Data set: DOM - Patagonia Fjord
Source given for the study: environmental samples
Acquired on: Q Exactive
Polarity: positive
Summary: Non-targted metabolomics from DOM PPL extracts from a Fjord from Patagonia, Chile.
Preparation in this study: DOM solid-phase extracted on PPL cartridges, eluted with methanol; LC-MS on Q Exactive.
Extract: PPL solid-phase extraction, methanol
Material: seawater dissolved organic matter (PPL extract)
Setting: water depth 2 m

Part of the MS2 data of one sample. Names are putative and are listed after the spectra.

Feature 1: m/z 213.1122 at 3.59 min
strong (>30%): 95.0492 [C6H7O+] 109.0649 [C7H9O+] 153.0910 [C9H13O2+]
medium (5-30%): 81.0701 [C6H9+] 89.0598 [C4H9O2+] 93.0700 [C7H9+] 95.0855 [C7H11+] 97.0648 [C6H9O+] 99.0441 [C5H7O2+] 100.0474 101.0482 107.0259 107.0855 [C8H11+] 111.0803 [C7H11O+] 121.0648 [C8H9O+] 123.0805 125.0598 [C7H9O2+] 125.0961 [C8H13O+] 135.0804 139.0755 [C8H11O2+] 149.0962 153.0550 [C8H9O3+] 155.0703 [C8H11O3+] 163.0754 [C10H11O2+] 167.0704 [C9H11O3+] 167.1067 [C10H15O2+] 171.1283 177.0912 [C11H13O2+] 181.0855 [C10H13O3+] 195.1015 [C11H15O3+] 213.1122 [C11H17O4+ precursor]
weak (<5%): 79.0544 [C6H7+] 117.0698 [C9H9+] 127.0753 [C7H11O2+] 137.0598 [C8H9O2+]
Feature 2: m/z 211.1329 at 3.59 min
strong (>30%): 95.0491 [C6H7O+] 99.0439 [C5H7O2+]
medium (5-30%): 93.0699 [C7H9+] 109.0647 [C7H9O+] 133.1010 135.0802 151.1116 [C10H15O+] 153.0908 [C9H13O2+] 169.1221 [C10H17O2+]
weak (<5%): 211.1323 [C12H19O3+ precursor]
Feature 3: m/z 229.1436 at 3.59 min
strong (>30%): 95.0490 [C6H7O+] 99.0439 [C5H7O2+] 169.1220 [C10H17O2+]
medium (5-30%): 93.0698 [C7H9+] 109.0646 [C7H9O+] 133.1009 135.0802 151.1115 [C10H15O+] 153.0908 [C9H13O2+] 211.1325 [C12H19O3+]
weak (<5%): 95.0853 [C7H11+]
Feature 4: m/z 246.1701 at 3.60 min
strong (>30%): 95.0491 [C6H7O+] 99.0439 [C5H7O2+] 109.0647 [C7H9O+] 151.1116 [C10H15O+] 153.0908 [C9H13O2+] 169.1221 [C10H17O2+] 211.1326 [C12H19O3+]
medium (5-30%): 93.0698 [C7H9+] 95.0854 [C7H11+] 133.1010 135.0802 175.1115 [C12H15O+] 193.1221 [C12H17O2+] 229.1433 [C12H21O4+]
Feature 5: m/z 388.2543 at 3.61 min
strong (>30%): 89.0598 [C4H9O2+ (piece *CCOCCO)] 133.0859
medium (5-30%): 177.1122 [C8H17O4+ (piece *CCOCCOCCOCCO)] 371.2278 [C16H35O9+]

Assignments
1 (213.1122): Ion formula C11H17O4+; adduct and structure open.
2 (211.1329): Ion formula C12H19O3+; adduct and structure open.
3 (229.1436): Ion formula C12H21O4+; adduct and structure open.
4 (246.1701): Ion formula C12H24NO4+; adduct and structure open.
5 (388.2543): [M+NH4]+ of C16H34O9: Octaethylene glycol, OCCOCCOCCOCCOCCOCCOCCOCCO. Class: Organooxygen compounds.
Chance of each structure for C16H34O9 [M+NH4]+: Octaethylene glycol, OCCOCCOCCOCCOCCOCCOCCOCCO 91%; something else 9%
